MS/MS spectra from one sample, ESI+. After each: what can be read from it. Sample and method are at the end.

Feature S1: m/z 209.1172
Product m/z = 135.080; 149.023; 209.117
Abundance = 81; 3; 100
Composition C12H17O3+; not identified further. Confidence 0.98. Eluted at 27.1 min. Energy setting: 23.
Peaks: 135.080 = C9H11O+ (loss of C3H6O2); 209.117 = C12H17O3+ precursor

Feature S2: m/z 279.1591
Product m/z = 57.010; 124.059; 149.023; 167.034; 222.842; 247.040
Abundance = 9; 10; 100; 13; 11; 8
Likely formula C16H22O4 ([M+H]+, ion C16H23O4+). Confidence 0.96. Eluted at 27.2 min. Energy setting: 23.
Peaks: 149.023 = C8H5O3+; 167.034 = C8H7O4+
Chance of each structure for C16H22O4 [M+H]+: Diisobutyl phthalate, CC(C)COC(=O)c1ccccc1C(=O)OCC(C)C: 0.30; Dibutyl phthalate, CCCCOC(=O)c1ccccc1C(=O)OCCCC: 0.06; not listed: 0.64

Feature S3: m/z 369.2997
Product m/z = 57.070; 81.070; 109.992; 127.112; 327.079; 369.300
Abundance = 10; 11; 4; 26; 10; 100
Composition C22H41O4+; not identified further. Confidence 0.98. Eluted at 27.3 min. Energy setting: 23.
Peaks: 57.070 = C4H9+; 81.070 = C6H9+; 127.112 = C8H15O+; 369.300 = C22H41O4+ precursor

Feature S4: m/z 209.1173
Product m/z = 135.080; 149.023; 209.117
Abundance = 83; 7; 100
Composition C12H17O3+; not identified further. Confidence 0.98. Eluted at 27.3 min. Energy setting: 23.
Peaks: 135.080 = C9H11O+ (loss of C3H6O2); 209.117 = C12H17O3+ precursor

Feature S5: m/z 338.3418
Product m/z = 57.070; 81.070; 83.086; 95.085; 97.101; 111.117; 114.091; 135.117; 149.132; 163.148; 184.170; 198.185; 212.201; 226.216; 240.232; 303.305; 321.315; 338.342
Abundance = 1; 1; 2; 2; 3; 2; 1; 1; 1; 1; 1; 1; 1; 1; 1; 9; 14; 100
Likely formula C22H43NO ([M+H]+, ion C22H44NO+). Confidence 1.00. Eluted at 27.5 min. Energy setting: 23.
Peaks: 57.070 = C4H9+; 81.070 = C6H9+; 83.086 = C6H11+; 95.085 = C7H11+; 97.101 = C7H13+; 111.117 = C8H15+; 114.091 = C6H12NO+; 135.117 = C10H15+; 149.132 = C11H17+; 163.148 = C12H19+; 184.170 = C11H22NO+; 198.185 = C12H24NO+; 212.201 = C13H26NO+; 226.216 = C14H28NO+; 240.232 = C15H30NO+ (loss of C7H14); 303.305 = C22H39+ (loss of H2O + NH3); 321.315 = C22H41O+ (loss of NH3); 338.342 = C22H44NO+ precursor

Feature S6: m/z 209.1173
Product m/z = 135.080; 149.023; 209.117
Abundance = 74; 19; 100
Composition C12H17O3+; not identified further. Confidence 0.99. Eluted at 27.5 min. Energy setting: 23.
Peaks: 135.080 = C9H11O+ (loss of C3H6O2); 209.117 = C12H17O3+ precursor

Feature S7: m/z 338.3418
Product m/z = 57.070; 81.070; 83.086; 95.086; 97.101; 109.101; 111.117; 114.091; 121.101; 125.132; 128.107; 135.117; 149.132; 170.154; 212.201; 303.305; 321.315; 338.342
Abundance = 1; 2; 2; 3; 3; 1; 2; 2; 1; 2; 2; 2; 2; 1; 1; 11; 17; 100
Likely formula C22H43NO ([M+H]+, ion C22H44NO+). Confidence 1.00. Eluted at 27.7 min. Energy setting: 23.
Peaks: 57.070 = C4H9+; 81.070 = C6H9+; 83.086 = C6H11+; 95.086 = C7H11+; 97.101 = C7H13+; 109.101 = C8H13+; 111.117 = C8H15+; 114.091 = C6H12NO+; 121.101 = C9H13+; 125.132 = C9H17+; 128.107 = C7H14NO+; 135.117 = C10H15+; 149.132 = C11H17+; 170.154 = C10H20NO+; 212.201 = C13H26NO+; 303.305 = C22H39+ (loss of H2O + NH3); 321.315 = C22H41O+ (loss of NH3); 338.342 = C22H44NO+ precursor

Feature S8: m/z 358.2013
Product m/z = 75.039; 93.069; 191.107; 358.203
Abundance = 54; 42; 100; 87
Composition C21H28NO4+; not identified further. Confidence 0.92. Eluted at 27.7 min. Energy setting: 23.
Peaks: 191.107 = C12H15O2+; 358.203 = C21H28NO4+ precursor

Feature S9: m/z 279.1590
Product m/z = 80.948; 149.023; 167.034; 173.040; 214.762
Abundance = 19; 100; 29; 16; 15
Composition C16H23O4+; not identified further. Confidence 0.91. Eluted at 27.8 min. Energy setting: 23.
Peaks: 149.023 = C8H5O3+; 167.034 = C8H7O4+
Chance of each structure for C16H22O4 [M+H]+: O=C1CCC2(CC1)OOC1(O2)C2CC3CC(C2)CC1C3: 0.06; Diisobutyl phthalate, CC(C)COC(=O)c1ccccc1C(=O)OCC(C)C: 0.04; not listed: 0.90

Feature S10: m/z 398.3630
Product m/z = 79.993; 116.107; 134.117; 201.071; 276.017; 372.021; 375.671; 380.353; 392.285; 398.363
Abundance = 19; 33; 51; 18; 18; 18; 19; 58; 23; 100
Composition C24H48NO3+; not identified further. Confidence 0.95. Eluted at 27.8 min. Energy setting: 23.
Peaks: 116.107 = C6H14NO+; 134.117 = C6H16NO2+; 380.353 = C24H46NO2+ (loss of H2O); 398.363 = C24H48NO3+ precursor

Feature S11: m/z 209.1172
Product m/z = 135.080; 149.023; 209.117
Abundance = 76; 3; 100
Composition C12H17O3+; not identified further. Confidence 0.98. Eluted at 27.9 min. Energy setting: 23.
Peaks: 135.080 = C9H11O+ (loss of C3H6O2); 209.117 = C12H17O3+ precursor

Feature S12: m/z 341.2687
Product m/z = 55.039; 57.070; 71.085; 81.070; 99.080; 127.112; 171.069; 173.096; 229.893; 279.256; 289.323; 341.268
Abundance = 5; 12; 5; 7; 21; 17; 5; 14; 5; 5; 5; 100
Composition C20H37O4+; not identified further. Confidence 0.98. Eluted at 27.9 min. Energy setting: 23.
Peaks: 57.070 = C4H9+; 71.085 = C5H11+; 81.070 = C6H9+; 99.080 = C6H11O+; 127.112 = C8H15O+; 173.096 = C12H13O+; 341.268 = C20H37O4+ precursor

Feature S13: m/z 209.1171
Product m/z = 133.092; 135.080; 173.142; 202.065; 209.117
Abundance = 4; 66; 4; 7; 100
Composition C12H17O3+; not identified further. Confidence 0.98. Eluted at 28.2 min. Energy setting: 23.
Peaks: 135.080 = C9H11O+ (loss of C3H6O2); 209.117 = C12H17O3+ precursor

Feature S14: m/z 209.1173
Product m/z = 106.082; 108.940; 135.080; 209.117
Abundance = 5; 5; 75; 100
Composition C12H17O3+; not identified further. Confidence 0.98. Eluted at 28.6 min. Energy setting: 23.
Peaks: 135.080 = C9H11O+ (loss of C3H6O2); 209.117 = C12H17O3+ precursor

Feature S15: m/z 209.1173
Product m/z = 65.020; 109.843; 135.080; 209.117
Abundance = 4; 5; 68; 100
Composition C12H17O3+; not identified further. Confidence 0.93. Eluted at 28.7 min. Energy setting: 23.
Peaks: 135.080 = C9H11O+ (loss of C3H6O2); 209.117 = C12H17O3+ precursor
Chance of each structure for C12H16O3 [M+H]+: ethyl 2-(4-methoxyphenyl)propanoate, CCOC(=O)C(C)c1ccc(OC)cc1: 0.10; not listed: 0.90

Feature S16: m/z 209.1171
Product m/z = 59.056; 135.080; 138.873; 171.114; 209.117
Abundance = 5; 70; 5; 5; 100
Composition C12H17O3+; not identified further. Confidence 0.97. Eluted at 28.9 min. Energy setting: 23.
Peaks: 135.080 = C9H11O+ (loss of C3H6O2); 209.117 = C12H17O3+ precursor

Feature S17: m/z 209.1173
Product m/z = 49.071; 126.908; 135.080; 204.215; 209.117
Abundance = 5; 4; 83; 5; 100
Composition C12H17O3+; not identified further. Confidence 0.94. Eluted at 29.5 min. Energy setting: 23.
Peaks: 135.080 = C9H11O+ (loss of C3H6O2); 209.117 = C12H17O3+ precursor

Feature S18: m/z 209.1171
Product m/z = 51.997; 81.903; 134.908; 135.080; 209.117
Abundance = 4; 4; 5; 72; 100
Composition C12H17O3+; not identified further. Confidence 0.98. Eluted at 29.8 min. Energy setting: 23.
Peaks: 135.080 = C9H11O+ (loss of C3H6O2); 209.117 = C12H17O3+ precursor

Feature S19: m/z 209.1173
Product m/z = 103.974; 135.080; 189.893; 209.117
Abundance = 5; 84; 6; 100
Composition C12H17O3+; not identified further. Confidence 0.98. Eluted at 30.0 min. Energy setting: 23.
Peaks: 135.080 = C9H11O+ (loss of C3H6O2); 209.117 = C12H17O3+ precursor

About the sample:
Species: Homo sapiens
Acquired on: Thermo Orbitrap Exploris 240
Preparation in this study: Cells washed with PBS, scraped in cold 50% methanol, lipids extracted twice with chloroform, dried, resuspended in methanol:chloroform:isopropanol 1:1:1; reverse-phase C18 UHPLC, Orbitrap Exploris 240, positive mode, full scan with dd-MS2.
Material: cultured fibroblast cells
Time: 48 hours post infection
Strain: HFF-hTERT fibroblasts
Treatment: mock infection
Data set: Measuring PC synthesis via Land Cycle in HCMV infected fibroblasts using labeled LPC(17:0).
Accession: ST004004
